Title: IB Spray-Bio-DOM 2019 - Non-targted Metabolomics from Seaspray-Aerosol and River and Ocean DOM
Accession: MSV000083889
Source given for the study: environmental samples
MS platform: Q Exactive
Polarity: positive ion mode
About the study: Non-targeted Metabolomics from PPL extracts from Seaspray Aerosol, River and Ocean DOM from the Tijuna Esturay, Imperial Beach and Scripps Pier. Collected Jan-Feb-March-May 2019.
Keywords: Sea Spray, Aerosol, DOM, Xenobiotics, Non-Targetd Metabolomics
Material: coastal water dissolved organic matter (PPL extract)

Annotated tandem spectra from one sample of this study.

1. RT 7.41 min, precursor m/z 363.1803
* 81.0701 -> 32.3 (C6H9+)
* 91.0542 -> 100.0 (C7H7+)
* 95.0858 -> 29.4 (C7H11+)
* 97.0648 -> 44.3 (C6H9O+)
* 255.2514 -> 37.5
* 271.2471 -> 28.8
* 285.1509 -> 31.3
* 299.1663 -> 29.8
* 345.1706 -> 36.8 (C20H25O5+ (H2O lost))
* 363.1817 -> 56.5 (precursor)
Which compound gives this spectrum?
Ion C20H27O6+, likely [M+H]+ of C20H26O6; structure open. (p = 0.91)

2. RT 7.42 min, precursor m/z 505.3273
* 93.0701 -> 7.6 (C7H9+)
* 95.0488 -> 9.5 (C6H7O+)
* 105.0699 -> 7.6 (C8H9+)
* 107.0854 -> 13.9 (C8H11+)
* 121.1010 -> 8.9 (C9H13+)
* 131.0856 -> 8.1 (C10H11+)
* 149.0969 -> 8.3 (C10H13O+)
* 469.3049 -> 22.9
* 487.3173 -> 100.0 (C28H43N2O5+ (H2O lost))
* 505.3316 -> 41.7 (precursor)
Annotation?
Ion formula C28H45N2O6+; adduct and structure open. (p = 1.00)

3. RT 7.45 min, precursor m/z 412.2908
* 89.0598 -> 60.9 (C4H9O2+)
* 97.1013 -> 55.1 (C7H13+)
* 107.0855 -> 15.3 (C8H11+)
* 125.0962 -> 84.8 (C8H13O+)
* 133.0858 -> 37.9 (C6H13O3+)
* 157.1220 -> 15.5 (C9H17O2+)
* 169.1222 -> 100.0 (C10H17O2+)
* 187.1328 -> 16.9 (C10H19O3+)
* 231.1591 -> 14.7
* 363.2397 -> 20.4
Annotation?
Ion C19H42NO8+, likely [M+NH4]+ of C19H38O8; structure open. (p = 0.97)

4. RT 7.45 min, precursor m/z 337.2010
* 97.0285 -> 26.7 (C5H5O2+)
* 123.0805 -> 6.6 (C8H11O+)
* 151.0754 -> 34.2 (C9H11O2+ (C10H18O3 lost))
* 175.1119 -> 10.2 (C12H15O+ (C7H14O4 lost))
* 189.1274 -> 14.6 (C13H17O+ (C6H12O4 lost))
* 207.1381 -> 19.8 (C13H19O2+ (C6H10O3 lost))
* 217.1222 -> 6.4 (C14H17O2+ (C5H12O3 lost))
* 235.1330 -> 100.0 (C14H19O3+ (C5H10O2 lost))
* 305.1748 -> 9.3 (C18H25O4+ (CH4O lost))
* 337.2011 -> 70.7 (precursor)
Identity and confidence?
Ion C19H29O5+, likely [M+H]+ of C19H28O5; structure open. (p = 0.83)

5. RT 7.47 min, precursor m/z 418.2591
* 75.0442 -> 5.1 (C3H7O2+)
* 107.0492 -> 14.8 (C7H7O+)
* 135.0805 -> 100.0 (C9H11O+)
* 161.0963 -> 8.9 (C11H13O+)
* 173.0962 -> 15.5 (C12H13O+)
* 191.1063 -> 3.9
* 209.1174 -> 25.2 (C12H17O3+)
* 251.1641 -> 11.4 (C15H23O3+ (C9H13NO2 lost))
* 376.2123 -> 35.5 (C21H30NO5+ (C3H6 lost))
* 418.2581 -> 63.2 (precursor)
Annotation?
Ion formula C24H36NO5+; adduct and structure open. Class: Benzene and substituted derivatives. (p = 1.00)

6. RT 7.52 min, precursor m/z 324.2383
* 83.0858 -> 12.2 (C6H11+)
* 87.0441 -> 11.8 (C4H7O2+)
* 89.0598 -> 72.6 (C4H9O2+)
* 97.1013 -> 49.0 (C7H13+)
* 125.0962 -> 65.4 (C8H13O+ (C7H21NO5 lost))
* 133.0860 -> 100.0 (C6H13O3+ (C9H21NO3 lost))
* 145.0860 -> 67.7 (C7H13O3+ (C8H21NO3 lost))
* 157.1224 -> 49.2 (C9H17O2+ (C6H17NO4 lost))
* 169.1223 -> 16.3 (C10H17O2+ (C5H17NO4 lost))
* 275.1855 -> 16.7 (C14H27O5+ (CH7NO lost))
What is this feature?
Ion C15H34NO6+, likely [M+NH4]+ of C15H30O6; structure open. (p = 0.96)

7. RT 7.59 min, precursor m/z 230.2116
* 81.0701 -> 37.2 (C6H9+ (C7H19NO2 lost))
* 83.0857 -> 32.3 (C6H11+ (C7H17NO2 lost))
* 93.0700 -> 27.2 (C7H9+ (C6H19NO2 lost))
* 95.0856 -> 55.6 (C7H11+ (C6H17NO2 lost))
* 97.1013 -> 44.2 (C7H13+ (C6H15NO2 lost))
* 107.0856 -> 36.8 (C8H11+ (C5H17NO2 lost))
* 121.1012 -> 61.9 (C9H13+ (C4H15NO2 lost))
* 135.1169 -> 43.7 (C10H15+ (C3H13NO2 lost))
* 177.1639 -> 100.0 (C13H21+ (2 H2O + NH3 lost))
* 195.1744 -> 47.9 (C13H23O+ (H2O + NH3 lost))
What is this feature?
Ion formula C13H28NO2+; adduct and structure open. Class: Fatty Acyls. (p = 0.99)

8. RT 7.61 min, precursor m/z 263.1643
* 119.0856 -> 12.5 (C9H11+ (C7H12O3 lost))
* 133.1012 -> 8.6 (C10H13+ (C6H10O3 lost))
* 147.0806 -> 15.1 (C10H11O+ (C6H12O2 lost))
* 157.1014 -> 8.3 (C12H13+ (C4H10O3 lost))
* 159.1171 -> 10.6 (C12H15+ (C4H8O3 lost))
* 161.0962 -> 12.8 (C11H13O+ (C5H10O2 lost))
* 189.0912 -> 9.8 (C12H13O2+ (C4H10O lost))
* 203.1431 -> 10.0 (C14H19O+ (C2H4O2 lost))
* 207.1017 -> 8.7 (C12H15O3+ (C4H8 lost))
* 263.1644 -> 100.0 (precursor)
Annotation?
Ion formula C16H23O3+; adduct and structure open. (p = 1.00)

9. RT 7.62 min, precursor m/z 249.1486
* 95.0492 -> 100.0 (C6H7O+ (C9H14O2 lost))
* 111.0806 -> 16.1 (C7H11O+ (C8H10O2 lost))
* 119.0857 -> 20.5 (C9H11+ (C6H10O3 lost))
* 133.1013 -> 13.0 (C10H13+ (C5H8O3 lost))
* 147.0809 -> 16.8 (C10H11O+ (C5H10O2 lost))
* 161.0964 -> 12.4 (C11H13O+ (C4H8O2 lost))
* 189.1271 -> 19.4 (C13H17O+ (C2H4O2 lost))
* 203.1434 -> 16.3 (C14H19O+ (CH2O2 lost))
* 231.1382 -> 22.8 (C15H19O2+ (H2O lost))
* 249.1484 -> 51.7 (precursor)
Annotation?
Ion C15H21O3+, likely [M+H]+ of C15H20O3; structure open. (p = 0.80)

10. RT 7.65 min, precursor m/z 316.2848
* 91.0543 -> 14.4 (C7H7+)
* 95.0856 -> 2.0 (C7H11+)
* 100.0757 -> 2.1 (C5H10NO+)
* 113.0963 -> 3.1 (C7H13O+)
* 131.0703 -> 3.8 (C6H11O3+ (C12H27N lost))
* 155.1069 -> 4.5 (C9H15O2+ (C9H23NO lost))
* 186.2217 -> 23.2 (C12H28N+ (C6H10O3 lost))
* 224.2009 -> 8.0
* 256.2633 -> 2.4 (C16H34NO+ (C2H4O2 lost))
* 316.2845 -> 100.0 (precursor)
Identity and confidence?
Ion formula probably C18H38NO3+. (p = 0.82)

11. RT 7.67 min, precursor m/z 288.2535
* 85.0286 -> 2.6 (C4H5O2+)
* 99.0805 -> 21.0 (C6H11O+ (C10H23NO2 lost))
* 101.0962 -> 28.1 (C6H13O+ (C10H21NO2 lost))
* 103.0390 -> 6.1 (C4H7O3+ (C12H27N lost))
* 130.0864 -> 2.8 (C6H12NO2+ (C10H22O lost))
* 131.1067 -> 14.8 (C7H15O2+ (C9H19NO lost))
* 158.1905 -> 10.5 (C10H24N+ (C6H10O3 lost))
* 186.2216 -> 12.9 (C12H28N+ (C4H6O3 lost))
* 228.2324 -> 6.2 (C14H30NO+ (C2H4O2 lost))
* 288.2539 -> 100.0 (precursor)
Which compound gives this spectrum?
Ion formula C16H34NO3+; adduct and structure open. (p = 0.97)

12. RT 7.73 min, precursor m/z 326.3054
* 85.0649 -> 5.1 (C5H9O+)
* 95.0854 -> 5.5 (C7H11+)
* 99.0806 -> 7.0 (C6H11O+)
* 111.0805 -> 4.9 (C7H11O+)
* 127.1118 -> 50.7 (C8H15O+ (C12H25NO lost))
* 154.1222 -> 5.2 (C9H16NO+ (C11H24O lost))
* 155.1431 -> 40.1 (C10H19O+ (C10H21NO lost))
* 200.2013 -> 7.0 (C12H26NO+ (C8H14O lost))
* 291.1590 -> 4.8
* 326.3055 -> 100.0 (precursor)
Annotation?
Ion formula C20H40NO2+; adduct and structure open. (p = 1.00)

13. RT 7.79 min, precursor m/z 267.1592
* 97.0649 -> 32.0 (C6H9O+ (C9H14O3 lost))
* 109.1013 -> 21.4 (C8H13+ (C7H10O4 lost))
* 123.0805 -> 20.4 (C8H11O+ (C7H12O3 lost))
* 151.1118 -> 19.7 (C10H15O+ (C5H8O3 lost))
* 189.1274 -> 27.4 (C13H17O+ (C2H6O3 lost))
* 193.1225 -> 49.6 (C12H17O2+ (C3H6O2 lost))
* 207.1381 -> 95.9 (C13H19O2+ (C2H4O2 lost))
* 217.1225 -> 57.1 (C14H17O2+ (CH6O2 lost))
* 235.1330 -> 100.0 (C14H19O3+ (CH4O lost))
* 267.1591 -> 95.0 (precursor)
Identity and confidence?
Level 3: related to the [M+H]+ ion of Methyl jasmonate, CCC=CCC1C(=O)CCC1CC(=O)OC, with +C2H2O (+42.0106 Da). Ion C15H23O4+, neutral C15H22O4. The scaffold is a hypothesis.

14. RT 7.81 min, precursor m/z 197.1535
* 81.0701 -> 29.0 (C6H9+ (C6H12O2 lost))
* 83.0857 -> 21.6 (C6H11+ (C6H10O2 lost))
* 95.0856 -> 55.7 (C7H11+ (C5H10O2 lost))
* 109.1013 -> 13.0 (C8H13+ (C4H8O2 lost))
* 123.0805 -> 26.3 (C8H11O+ (C4H10O lost))
* 137.1326 -> 100.0 (C10H17+ (C2H4O2 lost))
* 141.0910 -> 28.6 (C8H13O2+ (C4H8 lost))
* 155.1431 -> 59.4 (C10H19O+ (C2H2O lost))
* 179.1068 -> 10.4
* 197.1535 -> 12.2 (precursor)
Which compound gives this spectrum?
Ion formula C12H21O2+; adduct and structure open. (p = 1.00)

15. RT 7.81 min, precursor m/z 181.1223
* 81.0700 -> 2.4 (C6H9+ (C5H8O2 lost))
* 93.0699 -> 5.8 (C7H9+ (C4H8O2 lost))
* 95.0855 -> 6.3 (C7H11+ (C4H6O2 lost))
* 107.0855 -> 15.5 (C8H11+ (C3H6O2 lost))
* 121.1012 -> 8.9 (C9H13+ (C2H4O2 lost))
* 135.1168 -> 27.9 (C10H15+ (CH2O2 lost))
* 139.0753 -> 4.7 (C8H11O2+ (C3H6 lost))
* 145.1012 -> 8.4 (C11H13+ (2 H2O lost))
* 163.1117 -> 22.7 (C11H15O+ (H2O lost))
* 181.1223 -> 100.0 (precursor)
Best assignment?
[M+H]+, C11H16O2, CC1(C)CCCC2(C)OC(=O)C=C12, Dihydroactinidiolide [level 2]. Compound class: Organoheterocyclic compounds / Benzofurans.

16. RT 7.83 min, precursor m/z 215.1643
* 81.0700 -> 9.9 (C6H9+ (C6H14O3 lost))
* 83.0857 -> 8.3 (C6H11+ (C6H12O3 lost))
* 95.0855 -> 23.0 (C7H11+ (C5H12O3 lost))
* 123.0805 -> 9.1
* 137.1325 -> 67.0 (C10H17+ (C2H6O3 lost))
* 141.0910 -> 12.6 (C8H13O2+ (C4H10O lost))
* 151.1482 -> 5.8 (C11H19+ (CH2O2 + H2O lost))
* 155.1431 -> 100.0 (C10H19O+ (C2H4O2 lost))
* 169.1587 -> 18.1 (C11H21O+ (CH2O2 lost))
* 197.1536 -> 39.7 (C12H21O2+ (H2O lost))
Which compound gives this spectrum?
Ion C12H23O3+, likely [M+H]+ of C12H22O3; structure open. (p = 0.97)

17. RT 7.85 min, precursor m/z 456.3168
* 89.0598 -> 100.0 (C4H9O2+)
* 97.1012 -> 36.6 (C7H13+)
* 125.0961 -> 44.8 (C8H13O+)
* 131.0704 -> 17.1 (C6H11O3+)
* 133.0860 -> 38.5 (C6H13O3+)
* 157.1225 -> 27.0 (C9H17O2+)
* 169.1224 -> 26.8 (C10H17O2+)
* 177.1122 -> 15.6 (C8H17O4+)
* 183.1381 -> 16.0 (C11H19O2+)
* 186.2219 -> 8.8 (C12H28N+)
Which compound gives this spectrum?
Ion C21H46NO9+, likely [M+NH4]+ of C21H42O9; structure open. (p = 0.96)

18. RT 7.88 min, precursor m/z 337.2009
* 93.0701 -> 14.4 (C7H9+)
* 97.0284 -> 23.0 (C5H5O2+)
* 119.0859 -> 15.8 (C9H11+)
* 133.1012 -> 16.9 (C10H13+)
* 151.0754 -> 36.9 (C9H11O2+ (C10H18O3 lost))
* 175.1121 -> 15.3 (C12H15O+ (C7H14O4 lost))
* 189.1272 -> 18.6 (C13H17O+ (C6H12O4 lost))
* 207.1380 -> 24.0 (C13H19O2+ (C6H10O3 lost))
* 235.1330 -> 100.0 (C14H19O3+ (C5H10O2 lost))
* 337.2016 -> 96.5 (precursor)
Best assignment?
Ion formula C19H29O5+; adduct and structure open. (p = 1.00)

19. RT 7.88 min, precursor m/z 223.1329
* 85.0285 -> 83.7 (C4H5O2+ (C9H14O lost))
* 107.0856 -> 79.6 (C8H11+ (C5H8O3 lost))
* 109.1012 -> 100.0 (C8H13+ (C5H6O3 lost))
* 121.1012 -> 42.1 (C9H13+ (C4H6O3 lost))
* 139.1118 -> 65.4 (C9H15O+ (C4H4O2 lost))
* 159.1169 -> 44.0 (C12H15+ (CH2O2 + H2O lost))
* 163.1118 -> 74.4 (C11H15O+ (C2H4O2 lost))
* 181.1223 -> 42.4 (C11H17O2+ (C2H2O lost))
* 182.1261 -> 56.7
* 223.1327 -> 96.9 (precursor)
Best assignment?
Ion formula C13H19O3+; adduct and structure open. (p = 1.00)

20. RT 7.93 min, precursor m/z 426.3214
* 97.1013 -> 4.2 (C7H13+)
* 101.0598 -> 100.0 (C5H9O2+)
* 103.0391 -> 15.8 (C4H7O3+)
* 107.0858 -> 3.7
* 109.1016 -> 3.2
* 125.0964 -> 6.3 (C8H13O+)
* 137.0960 -> 3.2
* 157.1221 -> 4.8 (C9H17O2+)
* 186.2215 -> 3.3
* 426.3219 -> 23.5 (precursor)
Annotation?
Ion formula C24H44NO5+; adduct and structure open. (p = 0.95)

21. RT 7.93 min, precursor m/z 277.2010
* 79.0544 -> 18.0 (C6H7+ (C8H22O5 lost))
* 81.0701 -> 37.0 (C6H9+ (C8H20O5 lost))
* 89.0597 -> 19.3 (C4H9O2+ (C10H20O3 lost))
* 93.0700 -> 47.4 (C7H9+ (C7H20O5 lost))
* 95.0857 -> 20.5 (C7H11+ (C7H18O5 lost))
* 97.0649 -> 18.8 (C6H9O+ (C8H20O4 lost))
* 121.1012 -> 61.3 (C9H13+ (C5H16O5 lost))
* 139.1118 -> 100.0 (C9H15O+ (C5H14O4 lost))
* 183.1380 -> 85.7 (C11H19O2+ (C3H10O3 lost))
* 245.1748 -> 67.6 (C13H25O4+ (CH4O lost))
What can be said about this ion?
Ion C14H29O5+, likely [M+H]+ of C14H28O5; structure open. Class: Fatty Acyls. (p = 0.99)

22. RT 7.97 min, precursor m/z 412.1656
* 91.0542 -> 6.9 (C7H7+)
* 95.0490 -> 2.8
* 107.0492 -> 45.5 (C7H7O+)
* 145.0861 -> 5.9
* 200.0818 -> 20.5 (C11H10N3O+)
* 261.1025 -> 7.4 (C17H13N2O+ (C8H9NO2 lost))
* 278.1289 -> 70.1 (C17H16N3O+ (C8H6O2 lost))
* 288.1131 -> 14.2 (C18H14N3O+ (C7H8O2 lost))
* 345.1692 -> 2.9
* 412.1659 -> 100.0 (precursor)
Best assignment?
C25H21N3O3, [M+H]+: Coelenteramide or an isomer (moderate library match). c1(Cc2ccccc2)nc(-c2ccc(O)cc2)cnc1NC(=O)Cc1ccc(O)cc1

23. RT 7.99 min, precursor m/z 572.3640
* 89.0598 -> 12.2 (C4H9O2+)
* 97.1012 -> 9.4 (C7H13+)
* 107.0856 -> 4.2 (C8H11+)
* 125.0962 -> 12.8 (C8H13O+)
* 133.0860 -> 4.6 (C6H13O3+)
* 135.0804 -> 3.1
* 153.0916 -> 2.4
* 215.1279 -> 3.1
* 229.1437 -> 100.0 (C12H21O4+)
What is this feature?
Ion C26H54NO12+, likely [M+NH4]+ of C26H50O12; structure open. (p = 0.98).
Chance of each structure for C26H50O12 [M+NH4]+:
- O=C(CCCCCCCCC(=O)OCCOCCOCCOCCO)OCCOCCOCCOCCO: 0.10
- O=C(O)CCCCCCCCC(=O)OCCOCCOCCOCCOCCOCCOCCOCCO (in silico): 0.08
- COC(=O)CCCCCCCC(=O)OCCOCCOCCOCCOCCOCCOCCOCCO (in silico): 0.06
- other: 0.76

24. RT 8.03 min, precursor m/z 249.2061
* 107.0855 -> 24.1 (C8H11+ (C5H18O4 lost))
* 115.1118 -> 100.0 (C7H15O+ (C6H14O3 lost))
* 117.0911 -> 83.5 (C6H13O2+ (C7H16O2 lost))
* 119.0858 -> 30.4 (C9H11+ (C4H18O4 lost))
* 149.0601 -> 41.5
* 173.1537 -> 71.5 (C10H21O2+ (C3H8O2 lost))
* 175.1123 -> 22.0
* 189.0909 -> 31.6
* 189.1276 -> 28.5
* 231.1379 -> 38.5
What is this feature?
Ion C13H29O4+, likely [M+H]+ of C13H28O4; structure open. Class: Organooxygen compounds. (p = 0.97)

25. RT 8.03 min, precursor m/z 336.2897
* 84.0810 -> 8.0 (C5H10N+)
* 91.0543 -> 22.9 (C7H7+)
* 95.0858 -> 2.9 (C7H11+)
* 183.1748 -> 3.0 (C12H23O+ (C9H15NO lost))
* 210.2222 -> 2.3 (C14H28N+ (C7H10O2 lost))
* 214.2165 -> 3.0 (C13H28NO+ (C8H10O lost))
* 226.2167 -> 4.6 (C14H28NO+ (C7H10O lost))
* 228.2325 -> 14.2 (C14H30NO+ (C7H8O lost))
* 244.2275 -> 4.5 (C14H30NO2+ (C7H8 lost))
* 336.2902 -> 100.0 (precursor)
Best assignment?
Ion formula C21H38NO2+; adduct and structure open. Class: Benzene and substituted derivatives. (p = 1.00)

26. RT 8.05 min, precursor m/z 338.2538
* 81.0701 -> 23.8 (C6H9+)
* 89.0598 -> 45.1 (C4H9O2+)
* 93.0700 -> 21.6 (C7H9+)
* 121.1013 -> 35.8 (C9H13+)
* 133.0861 -> 19.3 (C6H13O3+)
* 139.1118 -> 100.0 (C9H15O+ (C7H21NO5 lost))
* 151.0966 -> 20.5 (C6H15O4+ (C10H21NO2 lost))
* 183.1381 -> 99.9 (C11H19O2+ (C5H17NO4 lost))
* 201.1484 -> 24.8
* 289.2012 -> 82.9 (C15H29O5+ (CH7NO lost))
Which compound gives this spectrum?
Ion C16H36NO6+, likely [M+NH4]+ of C16H32O6; structure open. Class: Fatty Acyls. (p = 1.00)

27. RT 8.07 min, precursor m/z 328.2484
* 81.0701 -> 17.5 (C6H9+)
* 95.0856 -> 29.6 (C7H11+)
* 98.0965 -> 20.3 (C6H12N+)
* 123.0805 -> 27.3 (C8H11O+)
* 140.1070 -> 52.2 (C8H14NO+ (C10H20O3 lost))
* 141.0910 -> 28.7 (C8H13O2+ (C10H21NO2 lost))
* 158.1177 -> 100.0 (C8H16NO2+ (C10H18O2 lost))
* 176.1282 -> 41.6 (C8H18NO3+ (C10H16O lost))
* 311.2219 -> 16.3 (C18H31O4+ (NH3 lost))
* 328.2501 -> 96.6 (precursor)
What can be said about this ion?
Ion formula C18H34NO4+; adduct and structure open. (p = 1.00)

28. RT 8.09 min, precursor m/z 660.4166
* 89.0598 -> 19.0 (C4H9O2+)
* 97.1013 -> 12.0 (C7H13+)
* 107.0858 -> 5.3 (C8H11+)
* 125.0963 -> 14.1 (C8H13O+)
* 133.0859 -> 8.0 (C6H13O3+)
* 135.0808 -> 2.9
* 153.0914 -> 2.2
* 229.1437 -> 100.0 (C12H21O4+)
Best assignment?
Ion C30H62NO14+, likely [M+NH4]+ of C30H58O14; structure open. (p = 0.99).
Chance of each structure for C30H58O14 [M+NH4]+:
- COC(=O)CCCCCCCC(=O)OCCOCCOCCOCCOCCOCCOCCOCCOCCOCCO (in silico): 0.07
- O=C(O)CCCCCCCCC(=O)OCCOCCOCCOCCOCCOCCOCCOCCOCCOCCO (in silico): 0.06
- other: 0.87

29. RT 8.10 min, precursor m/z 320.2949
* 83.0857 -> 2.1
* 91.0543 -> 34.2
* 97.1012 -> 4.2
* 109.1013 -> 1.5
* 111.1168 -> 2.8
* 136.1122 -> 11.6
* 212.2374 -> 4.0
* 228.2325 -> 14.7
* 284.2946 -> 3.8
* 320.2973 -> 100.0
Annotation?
Unassigned.

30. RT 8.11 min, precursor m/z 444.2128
* 100.0394 -> 5.2 (C4H6NO2+)
* 135.0804 -> 9.5 (C9H11O+)
* 145.0649 -> 3.1
* 145.1012 -> 4.8 (C11H13+)
* 147.0805 -> 7.9 (C10H11O+)
* 155.0855 -> 3.2
* 161.0962 -> 9.9 (C11H13O+)
* 173.0962 -> 30.8 (C12H13O+)
* 234.1127 -> 100.0 (C13H16NO3+)
* 427.1866 -> 16.5 (C23H27N2O6+ (NH3 lost))
Identity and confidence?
Ion formula C23H30N3O6+; adduct and structure open. Class: Benzene and substituted derivatives. (p = 1.00)

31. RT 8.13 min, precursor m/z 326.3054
* 81.0700 -> 2.7 (C6H9+)
* 85.0649 -> 5.2 (C5H9O+)
* 95.0491 -> 5.0 (C6H7O+)
* 97.0648 -> 5.3 (C6H9O+)
* 109.1012 -> 3.0 (C8H13+)
* 113.0597 -> 24.9 (C6H9O2+)
* 151.1118 -> 16.6 (C10H15O+ (C10H25NO lost))
* 158.1904 -> 4.3 (C10H24N+ (C10H16O2 lost))
* 169.1223 -> 53.6 (C10H17O2+ (C10H23N lost))
* 326.3054 -> 100.0 (precursor)
Best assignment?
Ion formula C20H40NO2+; adduct and structure open. (p = 0.97)

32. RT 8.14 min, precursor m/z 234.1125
* 100.0394 -> 14.9 (C4H6NO2+ (C9H10O lost))
* 107.0492 -> 20.1 (C7H7O+ (C6H9NO2 lost))
* 135.0805 -> 70.8 (C9H11O+ (C4H5NO2 lost))
* 145.0649 -> 21.2 (C10H9O+ (C3H7NO2 lost))
* 145.1013 -> 20.2 (C11H13+ (C2H3NO3 lost))
* 147.0805 -> 30.3 (C10H11O+ (C3H5NO2 lost))
* 155.0856 -> 19.4 (C12H11+ (CH5NO3 lost))
* 161.0962 -> 39.1 (C11H13O+ (C2H3NO2 lost))
* 173.0962 -> 100.0 (C12H13O+ (CH3NO2 lost))
* 234.1126 -> 67.6 (precursor)
Identity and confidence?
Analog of Metaxalone (Cc1cc(C)cc(OCC2CNC(=O)O2)c1); mass difference +12.0000, +C. Ion C13H16NO3+, neutral C13H15NO3. Treat the relationship as a lead only. May be an in-source fragment of 30.

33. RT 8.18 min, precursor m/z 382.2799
* 81.0701 -> 25.0 (C6H9+)
* 89.0598 -> 68.5 (C4H9O2+)
* 93.0699 -> 26.4 (C7H9+)
* 121.1012 -> 40.6 (C9H13+)
* 133.0858 -> 24.6 (C6H13O3+)
* 139.1118 -> 85.8 (C9H15O+)
* 183.1379 -> 100.0 (C11H19O2+ (C7H21NO5 lost))
* 201.1480 -> 18.3 (C11H21O3+ (C7H19NO4 lost))
* 245.1748 -> 28.8
* 333.2275 -> 38.9 (C17H33O6+ (CH7NO lost))
Annotation?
Ion C18H40NO7+, likely [M+NH4]+ of C18H36O7; structure open. Class: Fatty Acyls. (p = 0.99)

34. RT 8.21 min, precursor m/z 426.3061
* 81.0701 -> 27.0 (C6H9+)
* 89.0598 -> 81.6 (C4H9O2+)
* 93.0699 -> 29.0 (C7H9+)
* 95.0856 -> 14.3 (C7H11+)
* 121.1012 -> 44.1 (C9H13+)
* 133.0859 -> 43.0 (C6H13O3+)
* 139.1118 -> 96.1 (C9H15O+)
* 183.1380 -> 100.0 (C11H19O2+)
* 201.1484 -> 17.2 (C11H21O3+)
* 377.2532 -> 15.6 (C19H37O7+ (CH7NO lost))
Identity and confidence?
Ion C20H44NO8+, likely [M+NH4]+ of C20H40O8; structure open. (p = 1.00).
Chance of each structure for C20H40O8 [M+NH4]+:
- COC(=O)CCCCCCCCOCCOCCOCCOCCOCCO (in silico): 0.13
- other: 0.87

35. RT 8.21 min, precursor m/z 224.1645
* 110.0601 -> 6.1 (C6H8NO+ (C7H14O lost))
* 113.9637 -> 4.6
* 138.0914 -> 17.3 (C8H12NO+ (C5H10O lost))
* 150.0912 -> 4.3 (C9H12NO+ (C4H10O lost))
* 152.1070 -> 6.8 (C9H14NO+ (C4H8O lost))
* 163.0994 -> 4.3
* 164.1068 -> 33.3 (C10H14NO+ (C3H8O lost))
* 178.1224 -> 7.4 (C11H16NO+ (C2H6O lost))
* 206.1541 -> 92.3 (C13H20NO+ (H2O lost))
* 224.1647 -> 100.0 (precursor)
What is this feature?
Ion formula C13H22NO2+; adduct and structure open. (p = 1.00)

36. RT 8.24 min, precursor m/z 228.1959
* 81.0700 -> 40.7 (C6H9+ (C7H17NO2 lost))
* 83.0857 -> 31.3 (C6H11+ (C7H15NO2 lost))
* 95.0855 -> 100.0 (C7H11+ (C6H15NO2 lost))
* 97.1012 -> 25.1 (C7H13+ (C6H13NO2 lost))
* 109.1012 -> 63.9 (C8H13+ (C5H13NO2 lost))
* 119.0856 -> 32.9 (C9H11+ (C4H15NO2 lost))
* 133.1012 -> 36.8 (C10H13+ (C3H13NO2 lost))
* 147.1168 -> 23.3 (C11H15+ (C2H11NO2 lost))
* 175.1482 -> 92.0 (C13H19+ (2 H2O + NH3 lost))
* 193.1587 -> 26.8 (C13H21O+ (H2O + NH3 lost))
What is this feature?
Ion formula C13H26NO2+; adduct and structure open. Class: Fatty Acyls. (p = 1.00)

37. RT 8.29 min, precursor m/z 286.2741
* 101.0597 -> 9.6 (C5H9O2+ (C12H27N lost))
* 111.1169 -> 10.5 (C8H15+ (C9H21NO2 lost))
* 156.1744 -> 3.4
* 158.1904 -> 99.8 (C10H24N+ (C7H12O2 lost))
* 186.2216 -> 13.0 (C12H28N+ (C5H8O2 lost))
* 286.2745 -> 100.0 (precursor)
Annotation?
Ion formula C17H36NO2+; adduct and structure open. (p = 0.99)

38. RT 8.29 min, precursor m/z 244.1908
* 81.0700 -> 8.1 (C6H9+ (C7H17NO3 lost))
* 93.0699 -> 9.5 (C7H9+ (C6H17NO3 lost))
* 107.0855 -> 7.7 (C8H11+ (C5H15NO3 lost))
* 121.1012 -> 6.7 (C9H13+ (C4H13NO3 lost))
* 149.1325 -> 27.6 (C11H17+ (C2H9NO3 lost))
* 159.1168 -> 6.5 (C12H15+ (CH11NO3 lost))
* 166.1591 -> 32.1 (C11H20N+ (C2H6O3 lost))
* 167.1431 -> 11.1 (C11H19O+ (C2H7NO2 lost))
* 194.1539 -> 14.0 (C12H20NO+ (CH6O2 lost))
* 212.1645 -> 100.0 (C12H22NO2+ (CH4O lost))
Identity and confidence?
Ion formula C13H26NO3+; adduct and structure open. Class: Fatty Acyls. (p = 1.00)
